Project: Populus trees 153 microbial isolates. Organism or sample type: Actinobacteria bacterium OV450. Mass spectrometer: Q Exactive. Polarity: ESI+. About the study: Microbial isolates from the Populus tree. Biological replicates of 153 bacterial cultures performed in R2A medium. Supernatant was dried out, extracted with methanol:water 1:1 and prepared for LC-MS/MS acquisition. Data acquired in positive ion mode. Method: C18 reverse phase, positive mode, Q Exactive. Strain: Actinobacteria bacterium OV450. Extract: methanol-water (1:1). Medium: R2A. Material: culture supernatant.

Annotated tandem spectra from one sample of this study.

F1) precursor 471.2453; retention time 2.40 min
>20% | 148.060 [C5H10NO4+], 247.129 [C10H19N2O5+]
<20% | 197.128 [C10H17N2O2+], 427.303, 130.050 [C5H8NO3+], 296.197 [C15H26N3O3+], 324.192 [C16H26N3O4+], 225.124 [C11H17N2O3+], 102.055 [C4H8NO2+], 175.119 [C6H15N4O2+], 229.119 [C10H17N2O4+], 248.132, 149.064, 116.071, 231.098, 213.124, 136.076, 229.155, 225.196, 129.102, 428.306, 129.066, 357.224
Which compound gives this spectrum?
Likely formula C21H34N4O8 ([M+H]+, ion C21H35N4O8+). Likely class: Polypeptides. Estimated probability 0.96.

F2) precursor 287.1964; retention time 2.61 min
>20% | 128.107 [C7H14NO+], 245.128, 246.132
<20% | 195.076, 174.112 [C8H16NO3+], 287.196 [C14H27N2O4+ precursor], 120.081 [C8H10N+], 241.191 [C13H25N2O2+], 129.110, 241.097, 217.133, 270.134, 125.071
Identity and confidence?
Likely formula C14H26N2O4 ([M+H]+, ion C14H27N2O4+). Likely class: Carboxylic acids and derivatives. Estimated probability 0.97.

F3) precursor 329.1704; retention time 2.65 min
>20% | 212.092 [C10H14NO4+], 311.160 [C15H23N2O5+], 184.097 [C9H14NO3+], 170.081 [C8H12NO3+], 198.076 [C9H12NO4+], 229.155 [C11H21N2O3+]
<20% | 215.139 [C10H19N2O3+], 220.065, 158.097 [C11H12N+], 169.134 [C9H17N2O+], 265.155 [C14H21N2O3+], 312.163, 283.165 [C14H23N2O4+], 213.095, 221.068, 120.081 [C8H10N+], 197.128 [C10H17N2O2+], 230.158, 241.154 [C12H21N2O3+], 329.170 [C15H25N2O6+ precursor], 185.100, 115.039 [C5H7O3+], 138.091 [C8H12NO+], 166.086 [C9H12NO2+], 282.097, 114.091, 245.113, 213.123
Annotation?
Likely formula C15H24N2O6 ([M+H]+, ion C15H25N2O6+). Likely class: Carboxylic acids and derivatives. Estimated probability 0.95.
Ranked candidates for C15H24N2O6 [M+H]+: CC(C)C(NC(=O)C1CCCN1C(=O)CCCC(=O)O)C(=O)O (in silico): 0.21; not listed: 0.79

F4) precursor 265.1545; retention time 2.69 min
>20% | 120.081 [C8H10N+], 166.086 [C9H12NO2+], 202.086 [C12H12NO2+]
<20% | 265.155 [C14H21N2O3+ precursor], 220.097 [C12H14NO3+], 248.092, 101.023 [C4H5O3+], 230.081, 167.090, 219.149 [C13H19N2O+], 131.049, 149.060, 254.197, 101.060, 103.054
What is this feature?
Ion formula C14H21N2O3+; adduct and structure open. Likely class: Carboxylic acids and derivatives. Estimated probability 1.00.

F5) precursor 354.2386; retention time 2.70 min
>20% | 167.154 [C10H19N2+], 195.149 [C11H19N2O+], 223.144 [C12H19N2O2+], 257.186 [C13H25N2O3+]
<20% | 354.239 [C18H32N3O4+ precursor], 168.157, 224.148, 196.152, 336.108, 258.189, 290.102
What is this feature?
Ion formula C18H32N3O4+; adduct and structure open. Likely class: Carboxylic acids and derivatives. Estimated probability 0.99.

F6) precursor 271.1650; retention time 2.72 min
>20% | 116.071 [C5H10NO2+], 230.079, 128.107 [C7H14NO+]
<20% | 140.071 [C7H10NO2+], 112.076 [C6H10NO+], 231.082, 156.102, 117.074
Identity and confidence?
Likely formula C13H22N2O4 ([M+H]+, ion C13H23N2O4+). Likely class: Carboxylic acids and derivatives. Estimated probability 0.98.
Ranked candidates for C13H22N2O4 [M+H]+: CC(=O)NC(CC(C)C)C(=O)N1CCCC1C(=O)O: 0.06; CCC(C)C(NC(C)=O)C(=O)N1CCCC1C(=O)O (in silico): 0.06; CC(=O)NC(C(=O)N1CCCC1C(=O)O)C(C)(C)C: 0.03; not listed: 0.85

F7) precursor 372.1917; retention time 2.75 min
>20% | 201.138 [C13H17N2+], 257.128 [C15H17N2O2+], 229.134 [C14H17N2O+], 275.139 [C15H19N2O3+], 132.081 [C9H10N+], 128.071 [C6H10NO2+]
<20% | 202.142, 372.192 [C20H26N3O4+ precursor], 258.132, 230.137, 276.142, 120.081
Identity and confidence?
Likely formula C20H25N3O4 ([M+H]+, ion C20H26N3O4+). Likely class: Carboxylic acids and derivatives. Estimated probability 0.98.

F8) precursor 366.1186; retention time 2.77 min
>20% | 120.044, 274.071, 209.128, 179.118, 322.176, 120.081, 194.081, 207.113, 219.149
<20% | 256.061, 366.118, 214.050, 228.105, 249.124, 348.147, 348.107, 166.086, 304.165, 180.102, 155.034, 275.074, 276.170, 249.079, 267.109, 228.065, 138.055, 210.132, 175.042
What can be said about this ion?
Unknown.

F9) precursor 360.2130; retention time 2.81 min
>20% | 201.123 [C9H17N2O3+]
<20% | 217.134 [C13H17N2O+], 229.118 [C10H17N2O4+], 132.065 [C5H10NO3+], 132.102 [C6H14NO2+], 245.128 [C14H17N2O2+], 202.127, 183.113 [C9H15N2O2+], 200.092, 155.118, 184.097, 116.071, 343.129, 195.076
What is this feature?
Likely formula C16H29N3O6 ([M+H]+, ion C16H30N3O6+). Estimated probability 0.99.

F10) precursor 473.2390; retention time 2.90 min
>20% | 158.096 [C11H12N+], 298.191 [C18H24N3O+], 185.107 [C12H13N2+], 196.076 [C13H10NO+]
<20% | 148.060 [C5H10NO4+], 326.186 [C19H24N3O2+], 299.124 [C13H19N2O6+], 271.129 [C12H19N2O5+], 253.118 [C12H17N2O4+], 141.102 [C7H13N2O+], 299.195, 156.081 [C11H10N+], 261.145 [C11H21N2O5+], 213.103 [C13H13N2O+], 473.240 [C24H33N4O6+ precursor], 159.100, 309.160 [C19H21N2O2+], 430.242, 168.081 [C12H10N+], 130.065 [C9H8N+], 212.092 [C10H14NO4+], 281.114 [C13H17N2O5+], 186.111, 428.306, 184.076 [C12H10NO+], 170.060 [C11H8NO+], 281.165 [C18H21N2O+], 456.212 [C24H30N3O6+]
What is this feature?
Likely formula C24H32N4O6 ([M+H]+, ion C24H33N4O6+). Estimated probability 0.98.

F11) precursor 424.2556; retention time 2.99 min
>20% | 247.155 [C13H19N4O+], 275.150 [C14H19N4O2+], 269.161 [C12H21N4O3+], 219.160 [C12H19N4+], 110.071 [C5H8N3+], 293.161 [C14H21N4O3+], 406.245 [C20H32N5O4+]
<20% | 251.150 [C12H19N4O2+], 234.124 [C12H16N3O2+], 213.123 [C10H17N2O3+], 265.166 [C13H21N4O2+], 128.107 [C7H14NO+], 120.081 [C8H10N+], 166.061 [C7H8N3O2+], 231.160 [C13H19N4+], 248.159, 216.102 [C13H14NO2+], 202.134 [C12H16N3+], 276.154, 270.164, 213.160 [C11H21N2O2+], 223.155, 116.070 [C5H10NO2+], 220.164, 249.171, 356.069, 407.248, 311.171
Annotation?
Likely formula C20H33N5O5 ([M+H]+, ion C20H34N5O5+). Likely class: Polypeptides. Estimated probability 0.95.

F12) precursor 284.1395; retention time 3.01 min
>20% | 130.065 [C9H8N+ indolylmethyl (quinolinium)], 284.139 [C16H18N3O2+ precursor]
<20% | 170.060 [C11H8NO+], 132.081 [C9H10N+ (*Cc1c[nH]c2ccccc12)], 131.068, 238.107, 115.087 [C5H11N2O+], 153.066 [C7H9N2O2+ (*C1NC(=O)C2CCCN2C1=O)]
Annotation?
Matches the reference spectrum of cyclo(L-Trp-L-Pro). Formula C16H17N3O2, ion [M+H]+, structure O=C1NC(Cc2c[nH]c3ccccc23)C(=O)N2CCCC12. (Carboxylic acids and derivatives)

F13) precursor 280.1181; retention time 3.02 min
>20% | 216.102 [C13H14NO2+], 120.081 [C8H10N+], 166.086 [C9H12NO2+]
<20% | 262.107 [C14H16NO4+], 244.097 [C14H14NO3+], 115.039 [C5H7O3+], 217.105, 234.113 [C13H16NO3+], 131.049 [C9H7O+], 121.084, 257.060, 144.066, 149.060, 231.113, 236.068, 235.107, 103.054, 280.118 [C14H18NO5+ precursor], 167.090
Identity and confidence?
Likely formula C14H17NO5 ([M+H]+, ion C14H18NO5+). Likely class: Carboxylic acids and derivatives. Estimated probability 1.00.
Ranked candidates for C14H17NO5 [M+H]+: 5-[[(1S)-1-carboxy-2-phenylethyl]amino]-5-oxopentanoic acid, O=C(O)CCCC(=O)NC(Cc1ccccc1)C(=O)O: 0.14; CC(CC(=O)NC(Cc1ccccc1)C(=O)O)C(=O)O (in silico): 0.04; CC(CC(=O)O)C(=O)NC(Cc1ccccc1)C(=O)O (in silico): 0.04; not listed: 0.78

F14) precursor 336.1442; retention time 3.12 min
>20% | 120.081 [C8H10N+], 216.102 [C13H14NO2+], 336.144 [C17H22NO6+ precursor], 244.097 [C14H14NO3+]
<20% | 222.113 [C12H16NO3+], 123.080 [C8H11O+], 103.039 [C4H7O3+], 115.075 [C6H11O2+], 101.060 [C5H9O2+], 217.105, 318.134 [C17H20NO5+], 189.076 [C8H13O5+], 115.039 [C5H7O3+], 121.084, 234.112 [C13H16NO3+], 169.086 [C9H13O3+], 166.086 [C9H12NO2+], 109.065 [C7H9O+], 131.049 [C9H7O+], 125.060 [C7H9O2+], 295.116, 262.107, 291.170, 103.054, 205.086, 254.011, 178.086, 245.100
What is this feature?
Ion formula C17H22NO6+; adduct and structure open. Estimated probability 0.97.

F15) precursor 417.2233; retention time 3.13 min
>20% | 325.176 [C16H25N2O5+], 189.076 [C8H13O5+], 399.213 [C19H31N2O7+], 286.128 [C13H20NO6+]
<20% | 212.092 [C10H14NO4+], 116.071 [C5H10NO2+], 256.154 [C13H22NO4+], 326.179, 240.123 [C12H18NO4+], 171.065 [C8H11O4+], 268.118 [C13H18NO5+], 184.097 [C9H14NO3+], 400.215, 166.086, 229.155, 182.117, 115.039, 138.091, 279.170, 302.159, 286.212, 258.134, 274.165, 143.070, 132.102, 287.132
What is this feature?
Likely formula C19H32N2O8 ([M+H]+, ion C19H33N2O8+). Likely class: Carboxylic acids and derivatives. Estimated probability 0.99.

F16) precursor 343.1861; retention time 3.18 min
>20% | 212.092 [C10H14NO4+], 184.097 [C9H14NO3+], 325.176 [C16H25N2O5+]
<20% | 229.155 [C11H21N2O3+], 158.097 [C11H12N+], 326.179, 213.095, 185.100, 166.086, 138.091, 297.181, 183.149, 115.039, 235.083, 234.080
Best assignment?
Likely formula C16H26N2O6 ([M+H]+, ion C16H27N2O6+). Estimated probability 0.99.
Ranked candidates for C16H26N2O6 [M+H]+: CCC(C)C(NC(=O)C1CCCN1C(=O)CCCC(=O)O)C(=O)O (in silico): 0.07; CC(C)CC(NC(=O)C1CCCN1C(=O)CCCC(=O)O)C(=O)O (in silico): 0.05; not listed: 0.88

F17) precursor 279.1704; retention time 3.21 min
>20% | 231.113 [C13H15N2O2+], 166.086 [C9H12NO2+], 120.081 [C8H10N+]
<20% | 279.170 [C15H23N2O3+ precursor], 232.116, 203.118 [C12H15N2O+], 233.165 [C14H21N2O+], 115.075 [C6H11O2+], 167.090, 175.086, 144.081
Which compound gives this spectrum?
Ion formula C15H23N2O3+; adduct and structure open. Likely class: Carboxylic acids and derivatives. Estimated probability 0.99.

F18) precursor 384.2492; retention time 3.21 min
>20% | 112.076 [C6H10NO+], 225.160 [C12H21N2O2+], 253.155 [C13H21N2O3+]
<20% | 179.154 [C11H19N2+], 235.144 [C13H19N2O2+], 384.249 [C19H34N3O5+ precursor], 197.165 [C11H21N2O+], 207.149 [C12H19N2O+], 245.186 [C12H25N2O3+], 285.121, 226.164, 113.079, 344.019, 226.084, 367.186, 366.239
Identity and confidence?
Likely formula C19H33N3O5 ([M+H]+, ion C19H34N3O5+). Likely class: Carboxylic acids and derivatives. Estimated probability 0.99.

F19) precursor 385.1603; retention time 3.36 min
>20% | 132.065 [C5H10NO3+], 226.107 [C11H16NO4+]
<20% | 164.107 [C10H14NO+], 367.186, 254.139 [C13H20NO4+], 112.076 [C6H10NO+], 182.117 [C10H16NO2+], 226.144 [C12H20NO3+], 180.102 [C10H14NO2+], 192.102 [C11H14NO2+], 208.097 [C11H14NO3+], 225.160, 339.155, 166.123, 227.111, 133.069, 385.158 [C17H25N2O8+ precursor], 158.045, 253.155, 267.097, 285.121, 368.190, 341.171, 110.060
Which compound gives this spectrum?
C17H25N2O8+ fits the precursor and fragments; [M+H]+ of C17H24N2O8. Structure not assigned.

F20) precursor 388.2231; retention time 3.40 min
>20% | 201.138 [C13H17N2+], 257.128 [C15H17N2O2+], 291.170 [C16H23N2O3+], 229.134 [C14H17N2O+], 132.081 [C9H10N+], 120.081 [C8H10N+], 388.223 [C21H30N3O4+ precursor]
<20% | 202.142, 292.174, 258.132, 230.137, 275.139, 133.084, 116.070, 245.165, 252.123, 208.060
Best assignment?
Likely formula C21H29N3O4 ([M+H]+, ion C21H30N3O4+). Likely class: Carboxylic acids and derivatives. Estimated probability 0.87.
